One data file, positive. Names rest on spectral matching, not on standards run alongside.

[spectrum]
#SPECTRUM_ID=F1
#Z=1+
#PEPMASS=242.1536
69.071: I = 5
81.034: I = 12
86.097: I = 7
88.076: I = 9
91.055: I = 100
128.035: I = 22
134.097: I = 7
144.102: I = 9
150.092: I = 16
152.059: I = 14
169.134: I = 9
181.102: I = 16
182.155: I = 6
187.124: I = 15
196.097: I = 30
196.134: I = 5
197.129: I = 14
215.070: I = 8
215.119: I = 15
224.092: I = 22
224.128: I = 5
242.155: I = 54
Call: Composition C16H20NO+; not identified further. tR 514 s.
Peaks: 69.071 C5H9+ (C11H11NO lost); 81.034 C5H5O+ (C11H15N lost); 86.097 C5H12N+ (C11H8O lost); 88.076 C4H10NO+ (C12H10 lost); 91.055 C7H7+ (C9H13NO lost); 134.097 C9H12N+ (C7H8O lost); 150.092 C9H12NO+ (C7H8 lost); 181.102 C14H13+ (C2H7NO lost); 242.155 precursor

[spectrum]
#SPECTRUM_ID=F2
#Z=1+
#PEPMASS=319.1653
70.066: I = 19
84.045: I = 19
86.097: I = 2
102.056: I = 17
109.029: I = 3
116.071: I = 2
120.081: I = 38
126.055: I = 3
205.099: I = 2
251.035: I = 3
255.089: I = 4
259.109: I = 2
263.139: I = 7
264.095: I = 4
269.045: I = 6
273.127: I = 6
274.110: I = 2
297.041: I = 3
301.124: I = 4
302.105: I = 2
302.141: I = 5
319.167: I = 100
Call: Likely formula C17H22N2O4 ([M+H]+, ion C17H23N2O4+). tR 515 s.
Peaks: 70.066 C4H8N+; 84.045 C4H6NO+; 86.097 C5H12N+; 102.056 C4H8NO2+; 109.029 C6H5O2+; 116.071 C5H10NO2+; 120.081 C8H10N+ (C9H13NO4 lost); 126.055 C6H8NO2+ (C11H15NO2 lost); 205.099 C11H13N2O2+ (C6H10O2 lost); 259.109 C14H15N2O3+ (C3H8O lost); 274.110 C15H16NO4+ (C2H7N lost); 302.141 C17H20NO4+ (NH3 lost); 319.167 precursor

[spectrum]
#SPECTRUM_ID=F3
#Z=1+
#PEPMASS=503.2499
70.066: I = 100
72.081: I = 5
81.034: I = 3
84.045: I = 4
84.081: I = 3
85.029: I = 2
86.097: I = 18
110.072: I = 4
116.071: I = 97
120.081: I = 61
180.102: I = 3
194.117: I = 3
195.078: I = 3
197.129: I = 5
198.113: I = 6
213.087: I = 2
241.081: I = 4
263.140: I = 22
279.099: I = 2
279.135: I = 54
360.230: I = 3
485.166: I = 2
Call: Likely formula C25H34N4O7 ([M+H]+, ion C25H35N4O7+). tR 516 s.
Peaks: 70.066 C4H8N+; 72.081 C4H10N+; 86.097 C5H12N+; 116.071 C5H10NO2+; 120.081 C8H10N+; 197.129 C10H17N2O2+; 198.113 C10H16NO3+; 263.140 C14H19N2O3+; 279.135 C14H19N2O4+

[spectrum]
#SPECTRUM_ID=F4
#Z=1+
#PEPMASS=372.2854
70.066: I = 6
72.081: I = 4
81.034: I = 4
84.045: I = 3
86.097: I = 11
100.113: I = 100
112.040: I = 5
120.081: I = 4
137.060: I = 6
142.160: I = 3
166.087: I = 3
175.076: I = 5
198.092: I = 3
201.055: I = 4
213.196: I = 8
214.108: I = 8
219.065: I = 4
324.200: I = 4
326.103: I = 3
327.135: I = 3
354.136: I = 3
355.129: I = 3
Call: Likely formula C19H37N3O4 ([M+H]+, ion C19H38N3O4+). tR 516 s.
Peaks: 70.066 C4H8N+; 72.081 C4H10N+; 86.097 C5H12N+; 100.113 C6H14N+; 112.040 C5H6NO2+; 120.081 C8H10N+; 137.060 C8H9O2+; 175.076 C11H11O2+ (C8H27N3O2 lost); 213.196 C12H25N2O+ (C7H13NO3 lost); 214.108 C10H16NO4+ (C9H22N2 lost)

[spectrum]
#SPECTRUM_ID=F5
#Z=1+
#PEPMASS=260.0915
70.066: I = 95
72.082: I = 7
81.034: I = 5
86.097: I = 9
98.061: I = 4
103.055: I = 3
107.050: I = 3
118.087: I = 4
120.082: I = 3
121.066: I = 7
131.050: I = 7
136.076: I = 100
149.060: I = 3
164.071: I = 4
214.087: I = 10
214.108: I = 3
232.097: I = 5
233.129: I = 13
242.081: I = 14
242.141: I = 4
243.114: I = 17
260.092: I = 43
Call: Composition C14H14NO4+; not identified further. tR 516 s.
Peaks: 70.066 C4H8N+ (C10H6O4 lost); 81.034 C5H5O+ (C9H9NO3 lost); 98.061 C5H8NO+ (C9H6O3 lost); 121.066 C8H9O+ (C6H5NO3 lost); 131.050 C9H7O+ (C5H7NO3 lost); 136.076 C8H10NO+ (C6H4O3 lost); 164.071 C9H10NO2+ (C5H4O2 lost); 214.087 C13H12NO2+ (CH2O2 lost); 260.092 precursor

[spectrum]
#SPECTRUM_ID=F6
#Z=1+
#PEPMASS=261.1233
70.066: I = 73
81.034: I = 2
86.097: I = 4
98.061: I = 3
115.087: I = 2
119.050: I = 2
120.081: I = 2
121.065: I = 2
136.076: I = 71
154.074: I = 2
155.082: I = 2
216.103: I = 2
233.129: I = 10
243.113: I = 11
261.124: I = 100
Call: Formula C14H16N2O3, ion [M+H]+. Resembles cyclo(tyrosyl-prolyl) (C1(Cc2ccc(O)cc2)N=C(O)C2CCCN2C1=O) but not peak for peak; possibly an isomer. tR 517 s.
Peaks: 70.066 C4H8N+ (C10H9NO3 lost); 98.061 C5H8NO+ (C9H9NO2 lost); 119.050 C8H7O+ (C6H10N2O2 lost); 136.076 C8H10NO+ (C6H7NO2 lost); 155.082 C7H11N2O2+ (C7H6O lost); 233.129 C13H17N2O2+ (CO lost); 261.124 precursor

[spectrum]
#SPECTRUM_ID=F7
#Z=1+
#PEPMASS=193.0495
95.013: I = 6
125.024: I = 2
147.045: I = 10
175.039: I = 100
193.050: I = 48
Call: Likely formula C10H8O4 ([M+H]+, ion C10H9O4+). tR 517 s.
Peaks: 95.013 C5H3O2+ (C5H6O2 lost); 147.045 C9H7O2+ (CH2O2 lost); 175.039 C10H7O3+ (H2O lost); 193.050 precursor
Ranked candidates for C10H8O4 [M+H]+: furan-2-yl-[5-(hydroxymethyl)furan-2-yl]methanone, O=C(c1ccco1)c1ccc(CO)o1 0.21; Furoin, O=C(c1ccco1)C(O)c1ccco1 0.07; other 0.72

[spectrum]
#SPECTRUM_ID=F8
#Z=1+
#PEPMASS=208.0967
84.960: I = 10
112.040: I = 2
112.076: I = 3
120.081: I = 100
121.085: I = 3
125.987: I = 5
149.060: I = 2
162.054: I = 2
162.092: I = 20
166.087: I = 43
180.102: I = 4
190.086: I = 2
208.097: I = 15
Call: Level 2: N-acetylphenylalanine | C11H13NO3 | [M+H]+ | CC(O)=NC(Cc1ccccc1)C(=O)O. tR 518 s.
Peaks: 120.081 C8H10N+ phenylalanine immonium; 149.060 C9H9O2+ from *C(Cc1ccccc1)C(=O)O; 162.092 C10H12NO+ (CH2O2 lost); 166.087 C9H12NO2+ (C2H2O lost); 208.097 precursor

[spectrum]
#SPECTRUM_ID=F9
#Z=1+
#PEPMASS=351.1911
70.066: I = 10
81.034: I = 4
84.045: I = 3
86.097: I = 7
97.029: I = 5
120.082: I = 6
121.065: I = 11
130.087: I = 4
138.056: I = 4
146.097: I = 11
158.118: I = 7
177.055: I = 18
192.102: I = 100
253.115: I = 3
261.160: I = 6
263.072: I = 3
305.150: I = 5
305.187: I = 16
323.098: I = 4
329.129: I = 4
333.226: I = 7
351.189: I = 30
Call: Composition C18H27N2O5+; not identified further. Likely class: Carboxylic acids and derivatives. tR 518 s.
Peaks: 70.066 C4H8N+; 86.097 C5H12N+; 97.029 C5H5O2+; 120.082 C8H10N+; 121.065 C8H9O+; 130.087 C6H12NO2+; 146.097 C10H12N+; 158.118 C8H16NO2+ (C10H11NO3 lost); 177.055 C10H9O3+ (C8H18N2O2 lost); 192.102 C11H14NO2+ (C7H13NO3 lost); 261.160 C15H21N2O2+ (C3H6O3 lost); 305.150 C16H21N2O4+ (C2H6O lost); 305.187 C17H25N2O3+ (CH2O2 lost); 351.189 precursor

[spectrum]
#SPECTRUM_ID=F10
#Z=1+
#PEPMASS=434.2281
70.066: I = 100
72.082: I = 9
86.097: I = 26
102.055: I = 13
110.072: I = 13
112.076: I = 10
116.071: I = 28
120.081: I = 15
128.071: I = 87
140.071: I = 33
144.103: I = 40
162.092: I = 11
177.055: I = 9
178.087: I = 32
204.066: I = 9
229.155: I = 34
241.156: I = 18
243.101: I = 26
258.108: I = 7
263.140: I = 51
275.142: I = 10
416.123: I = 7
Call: Likely formula C22H31N3O6 ([M+H]+, ion C22H32N3O6+). tR 518 s.
Peaks: 70.066 C4H8N+; 72.082 C4H10N+; 86.097 C5H12N+; 102.055 C4H8NO2+; 110.072 C5H8N3+; 112.076 C6H10NO+; 116.071 C5H10NO2+; 120.081 C8H10N+; 128.071 C6H10NO2+; 140.071 C7H10NO2+; 144.103 C7H14NO2+; 162.092 C10H12NO+; 177.055 C10H9O3+; 178.087 C10H12NO2+; 204.066 C11H10NO3+; 229.155 C11H21N2O3+; 241.156 C12H21N2O3+ (C10H11NO3 lost); 243.101 C13H13N3O2+•; 263.140 C14H19N2O3+ (C8H13NO3 lost)

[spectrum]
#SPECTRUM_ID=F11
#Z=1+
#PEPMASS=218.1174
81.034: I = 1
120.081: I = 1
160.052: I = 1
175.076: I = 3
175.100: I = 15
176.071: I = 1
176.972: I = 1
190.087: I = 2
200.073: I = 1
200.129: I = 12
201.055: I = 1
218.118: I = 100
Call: Composition C13H16NO2+; not identified further. tR 518 s.
Peaks: 81.034 C5H5O+ (C8H11NO lost); 120.081 C8H10N+ (C5H6O2 lost); 175.076 C11H11O2+ (C2H5N lost); 175.100 C11H13NO+•; 190.087 C11H12NO2+ (C2H4 lost); 218.118 precursor

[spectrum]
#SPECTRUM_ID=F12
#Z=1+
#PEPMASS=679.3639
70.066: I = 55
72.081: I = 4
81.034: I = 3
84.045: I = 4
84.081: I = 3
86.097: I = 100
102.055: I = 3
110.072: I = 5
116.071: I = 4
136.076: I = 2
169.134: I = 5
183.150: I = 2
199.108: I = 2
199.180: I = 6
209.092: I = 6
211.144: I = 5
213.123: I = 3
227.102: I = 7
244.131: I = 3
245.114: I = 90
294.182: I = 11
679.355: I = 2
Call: Composition C32H51N6O10+; not identified further. Likely class: Polypeptides. tR 518 s.
Peaks: 70.066 C4H8N+; 72.081 C4H10N+; 86.097 C5H12N+; 110.072 C5H8N3+; 169.134 C9H17N2O+; 209.092 C10H13N2O3+; 245.114 C10H17N2O5+; 294.182 C15H24N3O3+

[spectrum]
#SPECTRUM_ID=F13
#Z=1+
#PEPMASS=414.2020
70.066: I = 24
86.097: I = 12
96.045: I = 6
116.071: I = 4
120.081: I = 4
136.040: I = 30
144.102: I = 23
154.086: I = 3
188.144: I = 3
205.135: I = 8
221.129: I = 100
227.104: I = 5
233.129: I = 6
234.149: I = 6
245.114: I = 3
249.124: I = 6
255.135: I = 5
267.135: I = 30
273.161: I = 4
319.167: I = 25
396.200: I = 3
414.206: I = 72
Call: Composition C22H28N3O5+; not identified further. Likely class: Carboxylic acids and derivatives. tR 519 s.
Peaks: 70.066 C4H8N+; 86.097 C5H12N+; 96.045 C5H6NO+; 116.071 C5H10NO2+; 136.040 C7H6NO2+; 144.102 C7H14NO2+; 205.135 C12H17N2O+; 221.129 C12H17N2O2+ (C10H11NO3 lost); 227.104 C10H15N2O4+ (C12H13NO lost); 233.129 C13H17N2O2+ (C9H11NO3 lost); 234.149 C14H20NO2+ (C8H8N2O3 lost); 249.124 C13H17N2O3+ (C9H11NO2 lost); 255.135 C12H19N2O4+ (C10H9NO lost); 267.135 C13H19N2O4+ (C9H9NO lost); 273.161 C16H21N2O2+ (C6H7NO3 lost); 319.167 C17H23N2O4+ (C5H5NO lost); 414.206 precursor

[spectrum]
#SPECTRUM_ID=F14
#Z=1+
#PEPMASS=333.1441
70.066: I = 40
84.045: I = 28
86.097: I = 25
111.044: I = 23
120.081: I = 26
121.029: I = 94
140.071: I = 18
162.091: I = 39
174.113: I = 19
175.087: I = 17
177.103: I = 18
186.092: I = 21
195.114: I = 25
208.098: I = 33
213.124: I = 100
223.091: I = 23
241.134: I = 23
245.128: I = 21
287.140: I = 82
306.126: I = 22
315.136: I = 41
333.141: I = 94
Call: Likely formula C17H20N2O5 ([M+H]+, ion C17H21N2O5+). tR 519 s.
Peaks: 70.066 C4H8N+; 84.045 C4H6NO+; 86.097 C5H12N+; 111.044 C6H7O2+; 120.081 C8H10N+; 121.029 C7H5O2+; 140.071 C7H10NO2+ (C10H11NO3 lost); 162.091 C10H12NO+ (C7H9NO4 lost); 174.113 C8H16NO3+ (C9H5NO2 lost); 175.087 C10H11N2O+ (C7H10O4 lost); 177.103 C10H13N2O+ (C7H8O4 lost); 186.092 C12H12NO+ (C5H9NO4 lost); 195.114 C10H15N2O2+ (C7H6O3 lost); 208.098 C11H14NO3+ (C6H7NO2 lost); 213.124 C10H17N2O3+ (C7H4O2 lost); 241.134 C15H17N2O+ (C2H4O4 lost); 287.140 C16H19N2O3+ (CH2O2 lost); 315.136 C17H19N2O4+ (H2O lost)

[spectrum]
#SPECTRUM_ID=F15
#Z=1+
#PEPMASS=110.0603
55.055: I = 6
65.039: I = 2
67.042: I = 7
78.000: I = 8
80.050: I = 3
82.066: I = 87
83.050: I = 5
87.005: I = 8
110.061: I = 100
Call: Composition C6H8NO+; not identified further. May be an in-source fragment. tR 520 s.
Peaks: 55.055 C4H7+ (C2HNO lost); 82.066 C5H8N+ (CO lost); 83.050 C5H7O+ (HCN lost); 110.061 precursor

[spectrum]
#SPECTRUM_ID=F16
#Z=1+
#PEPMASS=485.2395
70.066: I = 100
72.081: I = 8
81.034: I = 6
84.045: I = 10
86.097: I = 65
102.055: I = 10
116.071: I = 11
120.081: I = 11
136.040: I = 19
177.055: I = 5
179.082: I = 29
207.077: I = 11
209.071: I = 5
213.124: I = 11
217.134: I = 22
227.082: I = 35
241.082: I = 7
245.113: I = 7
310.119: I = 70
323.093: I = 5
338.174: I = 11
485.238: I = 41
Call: Composition C25H33N4O6+; not identified further. Another ion of the same compound would help confirm this. tR 520 s.
Peaks: 70.066 C4H8N+; 72.081 C4H10N+; 81.034 C5H5O+; 84.045 C4H6NO+; 86.097 C5H12N+; 102.055 C4H8NO2+; 116.071 C5H10NO2+; 120.081 C8H10N+; 136.040 C7H6NO2+; 177.055 C10H9O3+; 179.082 C9H11N2O2+; 207.077 C10H11N2O3+; 209.071 C13H9N2O+; 213.124 C10H17N2O3+; 217.134 C13H17N2O+; 227.082 C13H11N2O2+; 241.082 C10H13N2O5+; 245.113 C10H17N2O5+; 310.119 C17H16N3O3+ (C8H17NO3 lost); 323.093 C19H15O5+ (C6H18N4O lost); 338.174 C18H26O6+•; 485.238 precursor

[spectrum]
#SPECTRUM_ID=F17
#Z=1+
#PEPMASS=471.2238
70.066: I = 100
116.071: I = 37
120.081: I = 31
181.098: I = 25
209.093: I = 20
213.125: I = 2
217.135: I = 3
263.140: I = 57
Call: Likely formula C24H30N4O6 ([M+H]+, ion C24H31N4O6+). Likely class: Polypeptides. tR 521 s.
Peaks: 70.066 C4H8N+; 116.071 C5H10NO2+; 120.081 C8H10N+; 181.098 C9H13N2O2+; 209.093 C10H13N2O3+; 263.140 C14H19N2O3+
Ranked candidates: O=C1CCC(C(=O)N2CCCC2C(=O)NC(Cc2ccccc2)C(=O)N2CCCC2C(=O)O)N1 as [M+H]+ (in silico) 0.07; O=C1CCC(C(=O)N2CCCC2C(=O)N2CCCC2C(=O)NC(Cc2ccccc2)C(=O)O)N1 as [M+H]+ (in silico) 0.05; NC(CCC(=O)O)C(=O)N1CCCC1C(=O)NC(Cc1ccccc1)C(=O)N1CCCC1C(=O)O as [M+H-H2O]+ (in silico) 0.03; other 0.85

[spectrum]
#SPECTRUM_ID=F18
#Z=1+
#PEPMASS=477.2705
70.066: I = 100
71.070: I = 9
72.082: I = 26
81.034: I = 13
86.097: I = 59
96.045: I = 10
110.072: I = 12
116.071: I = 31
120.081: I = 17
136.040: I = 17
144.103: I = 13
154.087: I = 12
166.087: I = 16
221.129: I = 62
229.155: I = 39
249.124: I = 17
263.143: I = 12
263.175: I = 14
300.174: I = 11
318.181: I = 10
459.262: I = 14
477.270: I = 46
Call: Composition C24H37N4O6+; not identified further. Likely class: Carboxylic acids and derivatives. tR 522 s.
Peaks: 70.066 C4H8N+; 72.082 C4H10N+; 81.034 C5H5O+; 86.097 C5H12N+; 96.045 C5H6NO+; 110.072 C5H8N3+; 116.071 C5H10NO2+; 120.081 C8H10N+; 136.040 C7H6NO2+; 144.103 C7H14NO2+; 154.087 C8H12NO2+; 166.087 C9H12NO2+; 221.129 C12H17N2O2+; 229.155 C11H21N2O3+; 249.124 C13H17N2O3+; 300.174 C19H24O3+•; 459.262 C24H35N4O5+ (H2O lost); 477.270 precursor

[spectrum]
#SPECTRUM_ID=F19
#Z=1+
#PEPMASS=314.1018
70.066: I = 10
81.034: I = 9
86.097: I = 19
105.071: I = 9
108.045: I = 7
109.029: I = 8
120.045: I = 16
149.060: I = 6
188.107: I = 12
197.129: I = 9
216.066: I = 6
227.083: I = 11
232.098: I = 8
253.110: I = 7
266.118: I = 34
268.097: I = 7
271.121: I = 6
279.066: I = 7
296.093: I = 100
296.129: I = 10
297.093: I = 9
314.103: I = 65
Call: The ion is best explained as C17H16NO5+. tR 522 s.
Peaks: 70.066 C4H8N+; 81.034 C5H5O+; 105.071 C8H9+; 108.045 C6H6NO+; 109.029 C6H5O2+; 120.045 C7H6NO+ (C10H10O4 lost); 149.060 C9H9O2+ (C8H7NO3 lost); 216.066 C12H10NO3+ (C5H6O2 lost); 232.098 C13H14NO3+ (C4H2O2 lost); 279.066 C17H11O4+ (H2O + NH3 lost); 296.093 C17H14NO4+ (H2O lost); 314.103 precursor

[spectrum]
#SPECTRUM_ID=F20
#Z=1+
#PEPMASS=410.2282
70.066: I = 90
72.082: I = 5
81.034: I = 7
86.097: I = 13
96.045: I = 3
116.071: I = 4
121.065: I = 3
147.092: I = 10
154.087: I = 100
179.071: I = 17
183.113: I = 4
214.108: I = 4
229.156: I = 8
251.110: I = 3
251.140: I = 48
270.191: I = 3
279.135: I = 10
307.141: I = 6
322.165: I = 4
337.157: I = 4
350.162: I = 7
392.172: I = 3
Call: Likely formula C20H31N3O6 ([M+H]+, ion C20H32N3O6+). tR 522 s.
Peaks: 70.066 C4H8N+; 72.082 C4H10N+; 81.034 C5H5O+; 86.097 C5H12N+; 147.092 C9H11N2+; 154.087 C8H12NO2+; 179.071 C10H11O3+; 183.113 C9H15N2O2+; 229.156 C11H21N2O3+ (C9H11NO3 lost); 251.140 C13H19N2O3+ (C7H13NO3 lost); 279.135 C14H19N2O4+ (C6H13NO2 lost); 350.162 C18H24NO6+ (C2H8N2 lost)

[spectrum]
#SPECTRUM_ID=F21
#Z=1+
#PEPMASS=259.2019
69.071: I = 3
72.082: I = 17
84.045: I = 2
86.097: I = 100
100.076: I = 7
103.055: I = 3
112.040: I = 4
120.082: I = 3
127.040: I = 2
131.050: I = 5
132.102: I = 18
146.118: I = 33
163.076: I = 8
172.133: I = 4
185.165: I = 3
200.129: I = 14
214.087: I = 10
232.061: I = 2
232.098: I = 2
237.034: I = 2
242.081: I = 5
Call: Likely formula C13H26N2O3 ([M+H]+, ion C13H27N2O3+). Likely class: Carboxylic acids and derivatives. tR 522 s.
Peaks: 72.082 C4H10N+ (C9H17NO3 lost); 86.097 C5H12N+ (C8H15NO3 lost); 100.076 C5H10NO+ (C8H17NO2 lost); 131.050 C9H7O+ (C4H20N2O2 lost); 132.102 C6H14NO2+ (C7H13NO lost); 146.118 C7H16NO2+ (C6H11NO lost); 200.129 C10H18NO3+ (C3H9N lost)

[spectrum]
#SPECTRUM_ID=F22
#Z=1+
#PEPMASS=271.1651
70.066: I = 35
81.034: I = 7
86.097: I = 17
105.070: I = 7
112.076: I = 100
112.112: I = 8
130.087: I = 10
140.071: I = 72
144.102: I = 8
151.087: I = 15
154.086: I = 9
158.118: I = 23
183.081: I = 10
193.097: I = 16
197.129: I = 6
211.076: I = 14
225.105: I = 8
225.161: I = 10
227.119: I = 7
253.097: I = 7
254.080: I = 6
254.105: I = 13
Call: Likely formula C13H22N2O4 ([M+H]+, ion C13H23N2O4+). Likely class: Carboxylic acids and derivatives. tR 524 s.
Peaks: 70.066 C4H8N+; 81.034 C5H5O+ (C8H18N2O3 lost); 86.097 C5H12N+ (C8H11NO4 lost); 105.070 C8H9+ (C5H14N2O4 lost); 112.076 C6H10NO+ (C7H13NO3 lost); 112.112 C7H14N+ (C6H9NO4 lost); 130.087 C6H12NO2+ (C7H11NO2 lost); 140.071 C7H10NO2+ (C6H13NO2 lost); 144.102 C7H14NO2+ (C6H9NO2 lost); 151.087 C8H11N2O+ (C5H12O3 lost); 154.086 C8H12NO2+ (C5H11NO2 lost); 158.118 C8H16NO2+ (C5H7NO2 lost); 193.097 C10H13N2O2+ (C3H10O2 lost); 197.129 C10H17N2O2+ (C3H6O2 lost); 225.161 C12H21N2O2+ (CH2O2 lost)

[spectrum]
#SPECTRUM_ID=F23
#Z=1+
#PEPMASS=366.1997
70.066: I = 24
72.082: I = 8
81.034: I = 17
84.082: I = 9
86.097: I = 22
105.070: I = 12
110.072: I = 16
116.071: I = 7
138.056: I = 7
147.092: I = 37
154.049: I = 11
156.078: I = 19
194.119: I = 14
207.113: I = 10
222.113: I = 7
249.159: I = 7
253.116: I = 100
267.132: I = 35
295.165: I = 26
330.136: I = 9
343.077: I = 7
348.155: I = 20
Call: Likely formula C16H29N3O5 ([M+Na]+, ion C16H29N3NaO5+). Another ion of the same compound would help confirm this. tR 524 s.
Peaks: 70.066 C4H8N+; 72.082 C4H10N+; 81.034 C5H5O+; 84.082 C5H10N+; 86.097 C5H12N+; 105.070 C8H9+; 110.072 C5H8N3+; 116.071 C5H10NO2+; 138.056 C7H8NO2+; 147.092 C9H11N2+; 154.049 C5H9NNaO3+; 156.078 C6H10N3O2+; 194.119 C11H16NO2+ (C5H13N2NaO3 lost); 207.113 C11H15N2O2+ (C5H14NNaO3 lost); 222.113 C12H16NO3+ (C4H13N2NaO2 lost); 249.159 C12H22N2NaO2+ (C4H7NO3 lost); 253.116 C10H18N2NaO4+ (C6H11NO lost); 267.132 C11H20N2NaO4+ (C5H9NO lost); 295.165 C13H24N2NaO4+ (C3H5NO lost)

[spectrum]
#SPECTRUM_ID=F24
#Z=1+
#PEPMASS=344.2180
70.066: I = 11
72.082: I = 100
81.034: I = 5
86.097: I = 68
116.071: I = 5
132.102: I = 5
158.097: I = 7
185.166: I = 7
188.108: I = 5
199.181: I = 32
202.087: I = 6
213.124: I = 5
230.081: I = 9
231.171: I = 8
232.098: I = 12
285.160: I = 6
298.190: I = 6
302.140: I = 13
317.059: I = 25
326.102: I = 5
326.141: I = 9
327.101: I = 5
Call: Likely formula C16H29N3O5 ([M+H]+, ion C16H30N3O5+). tR 525 s.
Peaks: 70.066 C4H8N+; 72.082 C4H10N+; 81.034 C5H5O+; 86.097 C5H12N+; 116.071 C5H10NO2+; 132.102 C6H14NO2+; 158.097 C11H12N+ (C5H18N2O5 lost); 185.166 C10H21N2O+ (C6H9NO4 lost); 188.108 C12H14NO+ (C4H16N2O4 lost); 199.181 C11H23N2O+ (C5H7NO4 lost); 213.124 C10H17N2O3+ (C6H13NO2 lost); 231.171 C11H23N2O3+ (C5H7NO2 lost)

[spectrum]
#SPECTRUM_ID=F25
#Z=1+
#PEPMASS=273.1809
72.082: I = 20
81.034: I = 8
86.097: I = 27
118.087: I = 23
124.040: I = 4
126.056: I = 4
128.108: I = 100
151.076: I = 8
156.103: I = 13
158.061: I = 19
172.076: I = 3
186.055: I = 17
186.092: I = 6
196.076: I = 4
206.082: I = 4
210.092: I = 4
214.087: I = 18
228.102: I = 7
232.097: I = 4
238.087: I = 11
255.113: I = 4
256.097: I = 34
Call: Likely formula C13H24N2O4 ([M+H]+, ion C13H25N2O4+). tR 526 s.
Peaks: 72.082 C4H10N+; 81.034 C5H5O+ (C8H20N2O3 lost); 86.097 C5H12N+ (C8H13NO4 lost); 118.087 C5H12NO2+ (C8H13NO2 lost); 124.040 C6H6NO2+ (C7H19NO2 lost); 128.108 C7H14NO+ (C6H11NO3 lost); 156.103 C8H14NO2+ (C5H11NO2 lost)

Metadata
Source given for the study: cereal vinegar sediment (food)
MS platform: Q Exactive HF-X
Material: cereal vinegar sediment
Extract: 80% methanol
Method: positive mode, HSS T3, Q Exactive HF-X
Data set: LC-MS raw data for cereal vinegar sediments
